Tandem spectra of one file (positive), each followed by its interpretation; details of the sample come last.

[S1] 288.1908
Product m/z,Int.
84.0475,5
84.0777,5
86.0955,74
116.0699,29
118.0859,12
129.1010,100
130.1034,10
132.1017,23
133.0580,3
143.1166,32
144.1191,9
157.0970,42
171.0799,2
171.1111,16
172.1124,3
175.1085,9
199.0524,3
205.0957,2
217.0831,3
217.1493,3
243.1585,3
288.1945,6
C13H26N3O4+; most likely C13H25N3O4 as [M+H]+. No structure assigned. Retention 1.8 min.
Peaks: 175.1085 C7H15N2O3+; 171.1111 C8H15N2O2+; 157.0970 C7H13N2O2+; 143.1166 C7H15N2O+; 132.1017 C6H14NO2+; 118.0859 C5H12NO2+; 116.0699 C5H10NO2+; 86.0955 C5H12N+
Structure candidates for C13H25N3O4 [M+H]+, most likely first: 0.16 Gly-Val-Leu, CC(C)CC(NC(=O)C(NC(=O)CN)C(C)C)C(=O)O; 0.11 Gly-Leu-Val, CC(C)CC(NC(=O)CN)C(=O)NC(C(=O)O)C(C)C; 0.09 Gly-Val-Ile, CCC(C)C(NC(=O)C(NC(=O)CN)C(C)C)C(=O)O; 0.07 Gly-Ile-Val, CCC(C)C(NC(=O)CN)C(=O)NC(C(=O)O)C(C)C; 0.57 other

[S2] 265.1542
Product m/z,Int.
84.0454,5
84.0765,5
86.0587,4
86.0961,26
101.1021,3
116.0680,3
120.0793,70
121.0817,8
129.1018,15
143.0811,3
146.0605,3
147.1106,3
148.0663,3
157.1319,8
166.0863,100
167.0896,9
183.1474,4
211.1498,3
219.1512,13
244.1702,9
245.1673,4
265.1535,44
C14H21N2O3+; most likely C14H20N2O3 as [M+H]+. No structure assigned. Retention 1.5 min.
Peaks: 265.1535 C14H21N2O3+ precursor; 166.0863 C9H12NO2+; 157.1319 C8H17N2O+; 86.0961 C5H12N+; 84.0454 C4H6NO+
Structure candidates for C14H20N2O3 [M+H]+, most likely first: 0.30 Valylphenylalanine, CC(C)C(N)C(=O)NC(Cc1ccccc1)C(=O)O; 0.70 other

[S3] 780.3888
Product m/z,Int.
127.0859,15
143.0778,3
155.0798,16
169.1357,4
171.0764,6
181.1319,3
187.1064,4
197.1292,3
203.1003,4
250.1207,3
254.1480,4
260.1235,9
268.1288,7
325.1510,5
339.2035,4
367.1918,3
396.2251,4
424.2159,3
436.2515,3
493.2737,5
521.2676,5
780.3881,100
C34H54N9O12+; most likely C34H53N9O12 as [M+H]+. No structure assigned. Class: Polypeptides. Retention 1.9 min.
Peaks: 780.3881 C34H54N9O12+ precursor; 197.1292 C10H17N2O2+; 187.1064 C8H15N2O3+; 171.0764 C7H11N2O3+; 127.0859 C6H11N2O+

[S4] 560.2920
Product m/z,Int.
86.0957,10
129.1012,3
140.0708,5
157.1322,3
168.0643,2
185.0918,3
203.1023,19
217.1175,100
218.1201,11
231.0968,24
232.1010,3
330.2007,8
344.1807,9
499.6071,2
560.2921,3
C24H42N5O10+; most likely C24H41N5O10 as [M+H]+. No structure assigned. Retention 2.3 min.
Peaks: 560.2921 C24H42N5O10+ precursor; 344.1807 C15H26N3O6+; 330.2007 C15H28N3O5+; 231.0968 C9H15N2O5+; 217.1175 C9H17N2O4+; 203.1023 C8H15N2O4+; 140.0708 C7H10NO2+; 86.0957 C5H12N+
Structure candidates for C24H41N5O10 [M+H]+, most likely first: 0.12 CCC(C)C(NC(=O)C(CCC(=O)O)NC(=O)C(N)C(C)O)C(=O)N1CCCC1C(=O)NC(C(=O)O)C(C)O (in silico); 0.07 CC(C)CC(NC(=O)C(CCC(=O)O)NC(=O)C(N)C(C)O)C(=O)N1CCCC1C(=O)NC(C(=O)O)C(C)O (in silico); 0.81 other

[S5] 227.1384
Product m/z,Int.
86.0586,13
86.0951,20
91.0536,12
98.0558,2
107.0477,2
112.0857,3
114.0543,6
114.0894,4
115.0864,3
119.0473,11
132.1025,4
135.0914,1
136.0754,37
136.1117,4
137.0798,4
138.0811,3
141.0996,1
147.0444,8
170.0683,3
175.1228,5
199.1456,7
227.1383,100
C11H19N2O3+; most likely C11H18N2O3 as [M+H]+. No structure assigned. Retention 1.8 min.
Peaks: 227.1383 C11H19N2O3+ precursor; 136.1117 C9H14N+; 136.0754 C8H10NO+; 132.1025 C6H14NO2+; 115.0864 C5H11N2O+; 114.0543 C5H8NO2+; 107.0477 C7H7O+; 91.0536 C7H7+; 86.0951 C5H12N+; 86.0586 C4H8NO+

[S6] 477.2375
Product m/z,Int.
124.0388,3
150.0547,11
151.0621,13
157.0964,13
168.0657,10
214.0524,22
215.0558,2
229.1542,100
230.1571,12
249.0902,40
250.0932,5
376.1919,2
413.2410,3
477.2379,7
The ion is C20H37N4O7S+. Class: Polypeptides. Retention 1.4 min.
Peaks: 477.2379 C20H37N4O7S+ precursor; 229.1542 C11H21N2O3+; 214.0524 C9H12NO3S+; 168.0657 C8H10NO3+; 157.0964 C7H13N2O2+; 150.0547 C8H8NO2+

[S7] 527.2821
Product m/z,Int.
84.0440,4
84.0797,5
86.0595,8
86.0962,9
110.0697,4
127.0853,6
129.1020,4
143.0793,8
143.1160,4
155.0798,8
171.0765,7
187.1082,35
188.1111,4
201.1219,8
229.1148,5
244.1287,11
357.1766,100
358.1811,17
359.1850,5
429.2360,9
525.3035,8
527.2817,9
C23H39N6O8+; most likely C23H38N6O8 as [M+H]+. No structure assigned. Retention 2.1 min.
Peaks: 527.2817 C23H39N6O8+ precursor; 357.1766 C15H25N4O6+; 244.1287 C10H18N3O4+; 229.1148 C5H17N4O6+; 201.1219 C9H17N2O3+; 187.1082 C8H15N2O3+; 171.0765 C7H11N2O3+; 127.0853 C6H11N2O+; 86.0962 C5H12N+; 86.0595 C4H8NO+; 84.0797 C5H10N+; 84.0440 C4H6NO+
Structure candidates for C23H38N6O8 [M+H]+, most likely first: 0.08 CC(C)CC(NC(=O)CN)C(=O)N1CC(O)CC1C(=O)NCC(=O)N1CCCC1C(=O)NC(C)C(=O)O (in silico); 0.04 CCC(C)C(NC(=O)CN)C(=O)N1CC(O)CC1C(=O)NCC(=O)N1CCCC1C(=O)NC(C)C(=O)O (in silico); 0.88 other

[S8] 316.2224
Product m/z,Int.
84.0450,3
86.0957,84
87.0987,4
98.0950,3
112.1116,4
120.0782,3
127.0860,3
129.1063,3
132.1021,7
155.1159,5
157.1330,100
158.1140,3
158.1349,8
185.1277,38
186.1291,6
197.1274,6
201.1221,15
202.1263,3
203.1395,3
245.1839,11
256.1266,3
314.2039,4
C15H30N3O4+; most likely C15H29N3O4 as [M+H]+. No structure assigned. Retention 2.4 min.
Peaks: 245.1839 C12H25N2O3+; 201.1221 C9H17N2O3+; 197.1274 C10H17N2O2+; 185.1277 C9H17N2O2+; 157.1330 C8H17N2O+; 132.1021 C6H14NO2+; 86.0957 C5H12N+
Structure candidates for C15H29N3O4 [M+H]+, most likely first: 0.08 Ala-Ile-Ile, CCC(C)C(NC(=O)C(NC(=O)C(C)N)C(C)CC)C(=O)O; 0.06 Ala-Ile-Leu, CCC(C)C(NC(=O)C(C)N)C(=O)NC(CC(C)C)C(=O)O; 0.05 Ala-Leu-Ile, CCC(C)C(NC(=O)C(CC(C)C)NC(=O)C(C)N)C(=O)O; 0.03 Ala-Leu-Leu, CC(C)CC(NC(=O)C(CC(C)C)NC(=O)C(C)N)C(=O)O; 0.78 other

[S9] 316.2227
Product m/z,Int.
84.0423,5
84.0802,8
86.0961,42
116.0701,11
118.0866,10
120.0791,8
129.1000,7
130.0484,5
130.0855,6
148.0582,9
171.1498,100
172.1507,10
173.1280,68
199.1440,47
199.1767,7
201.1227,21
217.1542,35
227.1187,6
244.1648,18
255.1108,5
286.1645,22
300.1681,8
C15H30N3O4+; most likely C15H29N3O4 as [M+H]+. No structure assigned. Retention 1.5 min.
Peaks: 244.1648 C11H22N3O3+; 217.1542 C10H21N2O3+; 201.1227 C9H17N2O3+; 199.1440 C10H19N2O2+; 173.1280 C8H17N2O2+; 171.1498 C9H19N2O+; 130.0855 C6H12NO2+; 130.0484 C5H8NO3+; 118.0866 C5H12NO2+; 116.0701 C5H10NO2+; 86.0961 C5H12N+; 84.0802 C5H10N+

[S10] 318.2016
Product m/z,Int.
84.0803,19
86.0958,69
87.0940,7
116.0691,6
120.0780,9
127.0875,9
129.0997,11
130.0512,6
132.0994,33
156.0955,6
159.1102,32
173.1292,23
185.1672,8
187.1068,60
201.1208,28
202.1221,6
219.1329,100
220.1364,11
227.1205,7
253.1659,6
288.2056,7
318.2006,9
C14H28N3O5+; most likely C14H27N3O5 as [M+H]+. No structure assigned. Retention 2.3 min.
Peaks: 318.2006 C14H28N3O5+ precursor; 219.1329 C9H19N2O4+; 187.1068 C8H15N2O3+; 173.1292 C8H17N2O2+; 116.0691 C5H10NO2+; 86.0958 C5H12N+; 84.0803 C5H10N+

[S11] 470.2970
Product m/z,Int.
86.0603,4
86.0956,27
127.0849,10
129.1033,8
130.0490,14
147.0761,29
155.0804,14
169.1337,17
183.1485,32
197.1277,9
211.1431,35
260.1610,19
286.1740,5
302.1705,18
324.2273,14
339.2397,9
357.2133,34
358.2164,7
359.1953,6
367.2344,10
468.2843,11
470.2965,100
C22H40N5O6+; most likely C22H39N5O6 as [M+H]+. No structure assigned. Retention 2.3 min.
Peaks: 470.2965 C22H40N5O6+ precursor; 367.2344 C18H31N4O4+; 359.1953 C20H27N2O4+; 357.2133 C16H29N4O5+; 324.2273 C17H30N3O3+; 302.1705 C13H24N3O5+; 286.1740 C13H24N3O4+; 211.1431 C11H19N2O2+; 197.1277 C10H17N2O2+; 183.1485 C10H19N2O+; 169.1337 C9H17N2O+; 155.0804 C7H11N2O2+; 147.0761 C5H11N2O3+; 130.0490 C5H8NO3+; 86.0956 C5H12N+; 86.0603 C4H8NO+

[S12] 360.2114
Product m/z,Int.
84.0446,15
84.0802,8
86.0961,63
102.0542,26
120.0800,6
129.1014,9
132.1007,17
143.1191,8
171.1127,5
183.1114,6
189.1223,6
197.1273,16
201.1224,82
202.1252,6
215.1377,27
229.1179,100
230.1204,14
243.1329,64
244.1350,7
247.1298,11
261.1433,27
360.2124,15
C16H30N3O6+; most likely C16H29N3O6 as [M+H]+. No structure assigned. Retention 2.3 min.
Peaks: 261.1433 C11H21N2O5+; 247.1298 C10H19N2O5+; 243.1329 C11H19N2O4+; 229.1179 C10H17N2O4+; 215.1377 C10H19N2O3+; 201.1224 C9H17N2O3+; 197.1273 C10H17N2O2+; 189.1223 C8H17N2O3+; 183.1114 C9H15N2O2+; 171.1127 C8H15N2O2+; 132.1007 C6H14NO2+; 102.0542 C4H8NO2+; 86.0961 C5H12N+; 84.0802 C5H10N+; 84.0446 C4H6NO+

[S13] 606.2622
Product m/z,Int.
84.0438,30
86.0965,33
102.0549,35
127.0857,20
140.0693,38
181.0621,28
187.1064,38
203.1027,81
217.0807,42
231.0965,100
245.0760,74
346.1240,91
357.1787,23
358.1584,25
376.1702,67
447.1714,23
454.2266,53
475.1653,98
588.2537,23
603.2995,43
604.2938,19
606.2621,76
C24H40N5O13+; most likely C24H39N5O13 as [M+H]+. No structure assigned. Retention 1.6 min.
Peaks: 606.2621 C24H40N5O13+ precursor; 588.2537 C24H38N5O12+; 475.1653 C18H27N4O11+; 376.1702 C15H26N3O8+; 357.1787 C17H27NO7+•; 346.1240 C13H20N3O8+; 245.0760 C9H13N2O6+; 231.0965 C9H15N2O5+; 217.0807 C8H13N2O5+; 203.1027 C8H15N2O4+; 187.1064 C8H15N2O3+; 181.0621 C11H7N3+•; 140.0693 C7H10NO2+; 127.0857 C6H11N2O+; 102.0549 C4H8NO2+; 86.0965 C5H12N+; 84.0438 C4H6NO+
Structure candidates for C24H39N5O13 [M+H]+, most likely first: 0.06 CCC(C)C(NC(=O)C(CCC(=O)O)NC(=O)C(CC(=O)O)NC(=O)C(CCC(=O)O)NC(=O)C(N)C(C)O)C(=O)O (in silico); 0.04 CC(C)CC(NC(=O)C(CCC(=O)O)NC(=O)C(CC(=O)O)NC(=O)C(CCC(=O)O)NC(=O)C(N)C(C)O)C(=O)O (in silico); 0.90 other

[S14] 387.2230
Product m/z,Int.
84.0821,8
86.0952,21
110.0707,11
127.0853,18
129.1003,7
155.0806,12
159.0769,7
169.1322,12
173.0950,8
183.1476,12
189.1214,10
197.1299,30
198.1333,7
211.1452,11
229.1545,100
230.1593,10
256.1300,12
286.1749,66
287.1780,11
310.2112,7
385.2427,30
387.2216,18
C17H31N4O6+; most likely C17H30N4O6 as [M+H]+. No structure assigned. Retention 1.8 min.
Peaks: 387.2216 C17H31N4O6+ precursor; 310.2112 C16H28N3O3+; 286.1749 C13H24N3O4+; 229.1545 C11H21N2O3+; 189.1214 C8H17N2O3+; 183.1476 C10H19N2O+; 173.0950 C12H13O+; 169.1322 C9H17N2O+; 159.0769 C6H11N2O3+; 155.0806 C7H11N2O2+; 127.0853 C6H11N2O+; 110.0707 C5H8N3+; 86.0952 C5H12N+

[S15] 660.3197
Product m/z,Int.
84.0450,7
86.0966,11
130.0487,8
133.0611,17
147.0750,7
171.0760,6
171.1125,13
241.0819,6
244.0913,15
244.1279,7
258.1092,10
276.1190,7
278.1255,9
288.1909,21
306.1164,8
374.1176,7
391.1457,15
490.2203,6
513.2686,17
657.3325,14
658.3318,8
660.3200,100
C27H46N7O12+; most likely C27H45N7O12 as [M+H]+. No structure assigned. Retention 1.9 min.
Peaks: 660.3200 C27H46N7O12+ precursor; 391.1457 C14H23N4O9+; 374.1176 C14H20N3O9+; 244.0913 C9H14N3O5+; 171.1125 C8H15N2O2+; 171.0760 C7H11N2O3+; 133.0611 C4H9N2O3+; 130.0487 C5H8NO3+; 86.0966 C5H12N+; 84.0450 C4H6NO+

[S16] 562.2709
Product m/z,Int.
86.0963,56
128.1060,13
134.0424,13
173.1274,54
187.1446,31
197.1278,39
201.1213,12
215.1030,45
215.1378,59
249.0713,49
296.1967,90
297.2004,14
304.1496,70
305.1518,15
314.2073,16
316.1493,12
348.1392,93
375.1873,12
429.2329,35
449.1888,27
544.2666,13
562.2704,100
C23H40N5O11+; most likely C23H39N5O11 as [M+H]+. No structure assigned. Retention 1.6 min.
Peaks: 562.2704 C23H40N5O11+ precursor; 348.1392 C13H22N3O8+; 316.1493 C13H22N3O6+; 314.2073 C15H28N3O4+; 304.1496 C12H22N3O6+; 296.1967 C15H26N3O3+; 249.0713 C8H13N2O7+; 215.1378 C10H19N2O3+; 215.1030 C9H15N2O4+; 197.1278 C10H17N2O2+; 187.1446 C9H19N2O2+; 173.1274 C8H17N2O2+; 128.1060 C7H14NO+; 86.0963 C5H12N+

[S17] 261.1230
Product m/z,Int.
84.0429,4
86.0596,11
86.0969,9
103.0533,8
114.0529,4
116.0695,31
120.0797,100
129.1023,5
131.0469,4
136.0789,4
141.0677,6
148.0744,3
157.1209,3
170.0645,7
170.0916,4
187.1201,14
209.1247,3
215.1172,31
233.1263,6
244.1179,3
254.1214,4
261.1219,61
The ion is C14H17N2O3+. Retention 2.3 min.
Peaks: 261.1219 C14H17N2O3+ precursor; 233.1263 C13H17N2O2+; 215.1172 C13H15N2O+; 116.0695 C5H10NO2+; 103.0533 C8H7+; 86.0969 C5H12N+; 86.0596 C4H8NO+; 84.0429 C4H6NO+

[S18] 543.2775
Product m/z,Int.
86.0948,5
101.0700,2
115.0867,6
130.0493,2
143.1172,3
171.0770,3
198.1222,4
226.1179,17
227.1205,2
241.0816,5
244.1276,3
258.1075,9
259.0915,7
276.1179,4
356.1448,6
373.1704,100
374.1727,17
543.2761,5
C23H39N6O9+; most likely C23H38N6O9 as [M+H]+. No structure assigned. Retention 1.7 min.
Peaks: 543.2761 C23H39N6O9+ precursor; 373.1704 C15H25N4O7+; 356.1448 C15H22N3O7+; 258.1075 C10H16N3O5+; 226.1179 C10H16N3O3+; 198.1222 C9H16N3O2+; 115.0867 C5H11N2O+
Structure candidates for C23H38N6O9 [M+H]+, most likely first: 0.12 CCC(C)C(NC(=O)CN)C(=O)N1CCCC1C(=O)NC(CCC(N)=O)C(=O)NC(CCC(=O)O)C(=O)O (in silico); 0.09 CC(C)CC(NC(=O)CN)C(=O)N1CCCC1C(=O)NC(CCC(N)=O)C(=O)NC(CCC(=O)O)C(=O)O (in silico); 0.79 other

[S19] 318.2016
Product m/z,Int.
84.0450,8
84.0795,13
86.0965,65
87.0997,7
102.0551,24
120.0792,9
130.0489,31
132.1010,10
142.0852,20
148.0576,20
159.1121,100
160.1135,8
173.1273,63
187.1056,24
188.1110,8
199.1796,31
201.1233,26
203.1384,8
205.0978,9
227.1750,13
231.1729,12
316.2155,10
C14H28N3O5+; most likely C14H27N3O5 as [M+H]+. No structure assigned. Retention 1.8 min.
Peaks: 227.1750 C12H23N2O2+; 205.0978 C11H13N2O2+; 203.1384 C9H19N2O3+; 201.1233 C9H17N2O3+; 199.1796 C11H23N2O+; 173.1273 C8H17N2O2+; 159.1121 C7H15N2O2+; 142.0852 C7H12NO2+; 132.1010 C6H14NO2+; 130.0489 C5H8NO3+; 102.0551 C4H8NO2+; 86.0965 C5H12N+; 84.0795 C5H10N+; 84.0450 C4H6NO+

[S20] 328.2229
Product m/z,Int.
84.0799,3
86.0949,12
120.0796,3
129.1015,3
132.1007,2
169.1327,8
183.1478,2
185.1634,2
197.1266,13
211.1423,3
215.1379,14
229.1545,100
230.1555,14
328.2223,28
C16H30N3O4+; most likely C16H29N3O4 as [M+H]+. No structure assigned. Retention 2.2 min.
Peaks: 328.2223 C16H30N3O4+ precursor; 229.1545 C11H21N2O3+; 215.1379 C10H19N2O3+; 197.1266 C10H17N2O2+; 169.1327 C9H17N2O+; 86.0949 C5H12N+
Structure candidates for C16H29N3O4 [M+H]+, most likely first: 0.50 Diprotin B, CC(C)CC(NC(=O)C1CCCN1C(=O)C(N)C(C)C)C(=O)O; 0.31 CCC(C)C(NC(=O)C1CCCN1C(=O)C(N)C(C)C)C(=O)O; 0.19 other

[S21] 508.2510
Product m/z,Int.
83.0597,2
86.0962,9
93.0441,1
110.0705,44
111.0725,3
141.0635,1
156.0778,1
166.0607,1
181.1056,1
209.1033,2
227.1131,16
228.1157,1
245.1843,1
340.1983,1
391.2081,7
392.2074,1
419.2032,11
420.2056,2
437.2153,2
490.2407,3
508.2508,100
C22H34N7O7+; most likely C22H33N7O7 as [M+H]+. No structure assigned. Class: Polypeptides. Retention 1.8 min.
Peaks: 508.2508 C22H34N7O7+ precursor; 490.2407 C22H32N7O6+; 419.2032 C19H27N6O5+; 391.2081 C18H27N6O4+; 209.1033 C9H13N4O2+; 110.0705 C5H8N3+; 86.0962 C5H12N+; 83.0597 C4H7N2+
Structure candidates for C22H33N7O7 [M+H]+, most likely first: 0.21 CCC(C)C(NC(=O)CNC(=O)C1CCC(=O)N1)C(=O)NC(Cc1cnc[nH]1)C(=O)NC(C)C(=O)O (in silico); 0.79 other

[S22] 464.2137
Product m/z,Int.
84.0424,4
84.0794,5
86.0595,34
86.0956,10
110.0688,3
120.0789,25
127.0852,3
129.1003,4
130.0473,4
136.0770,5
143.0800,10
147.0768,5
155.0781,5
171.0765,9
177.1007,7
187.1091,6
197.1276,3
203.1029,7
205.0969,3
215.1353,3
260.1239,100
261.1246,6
C21H30N5O7+; most likely C21H29N5O7 as [M+H]+. No structure assigned. Class: Carboxylic acids and derivatives. Retention 2.1 min.
Peaks: 260.1239 C10H18N3O5+; 203.1029 C8H15N2O4+; 177.1007 C10H13N2O+; 171.0765 C7H11N2O3+; 147.0768 C5H11N2O3+; 86.0956 C5H12N+; 86.0595 C4H8NO+; 84.0794 C5H10N+
Structure candidates for C21H29N5O7 [M+H]+, most likely first: 0.22 CC(NC(=O)CNC(=O)C1CC(O)CN1C(=O)C(Cc1ccccc1)NC(=O)CN)C(=O)O (in silico); 0.78 other

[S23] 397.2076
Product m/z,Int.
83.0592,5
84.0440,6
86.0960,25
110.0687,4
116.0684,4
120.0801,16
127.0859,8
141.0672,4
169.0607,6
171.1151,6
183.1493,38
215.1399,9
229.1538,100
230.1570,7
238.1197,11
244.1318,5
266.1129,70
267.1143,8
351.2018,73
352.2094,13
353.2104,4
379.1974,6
C18H29N4O6+; most likely C18H28N4O6 as [M+H]+. No structure assigned. Retention 2.4 min.
Peaks: 379.1974 C18H27N4O5+; 352.2094 C17H28N4O4+•; 351.2018 C17H27N4O4+; 266.1129 C12H16N3O4+; 244.1318 C15H18NO2+; 229.1538 C11H21N2O3+; 215.1399 C10H19N2O3+; 183.1493 C10H19N2O+; 171.1151 C13H15+; 169.0607 C7H9N2O3+; 127.0859 C6H11N2O+; 86.0960 C5H12N+; 84.0440 C4H6NO+; 83.0592 C4H7N2+
Structure candidates for C18H28N4O6 [M+H]+, most likely first: 0.18 CCC(C)C(NC(=O)C1CCCN1C(=O)CNC(=O)C1CCC(=O)N1)C(=O)O (in silico); 0.05 CC(C)CC(NC(=O)C1CCCN1C(=O)CNC(=O)C1CCC(=O)N1)C(=O)O (in silico); 0.77 other

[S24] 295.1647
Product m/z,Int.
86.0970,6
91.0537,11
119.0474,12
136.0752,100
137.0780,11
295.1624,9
H-Tyr-Leu-OH, CC(C)CC(NC(=O)C(N)Cc1ccc(O)cc1)C(=O)O or a close isomer (C15H22N2O4, [M+H]+). Retention 1.5 min.
Peaks: 295.1624 C15H23N2O4+ precursor; 136.0752 C8H10NO+; 91.0537 C7H7+; 86.0970 C5H12N+
Structure candidates for C15H22N2O4 [M+H]+, most likely first: 0.40 H-Tyr-Leu-OH, CC(C)CC(NC(=O)C(N)Cc1ccc(O)cc1)C(=O)O; 0.09 H-Tyr-Ile-OH, CCC(C)C(NC(=O)C(N)Cc1ccc(O)cc1)C(=O)O; 0.51 other

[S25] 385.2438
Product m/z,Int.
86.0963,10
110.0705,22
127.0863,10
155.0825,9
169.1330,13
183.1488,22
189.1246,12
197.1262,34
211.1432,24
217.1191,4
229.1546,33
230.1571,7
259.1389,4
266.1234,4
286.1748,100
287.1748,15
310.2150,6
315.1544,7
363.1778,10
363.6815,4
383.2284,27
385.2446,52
C18H33N4O5+; most likely C18H32N4O5 as [M+H]+. No structure assigned. Class: Polypeptides. Retention 2.0 min.
Peaks: 385.2446 C18H33N4O5+ precursor; 287.1748 C17H23N2O2+; 286.1748 C13H24N3O4+; 259.1389 C10H19N4O4+; 229.1546 C11H21N2O3+; 217.1191 C9H17N2O4+; 211.1432 C11H19N2O2+; 189.1246 C11H15N3+•; 183.1488 C10H19N2O+; 169.1330 C9H17N2O+; 127.0863 C6H11N2O+; 110.0705 C5H8N3+; 86.0963 C5H12N+

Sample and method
MS platform: maXis
Study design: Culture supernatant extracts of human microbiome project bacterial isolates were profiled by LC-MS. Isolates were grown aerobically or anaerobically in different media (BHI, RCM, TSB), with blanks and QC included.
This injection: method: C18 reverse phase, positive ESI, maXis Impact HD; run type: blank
Dataset: HMP cultures full set
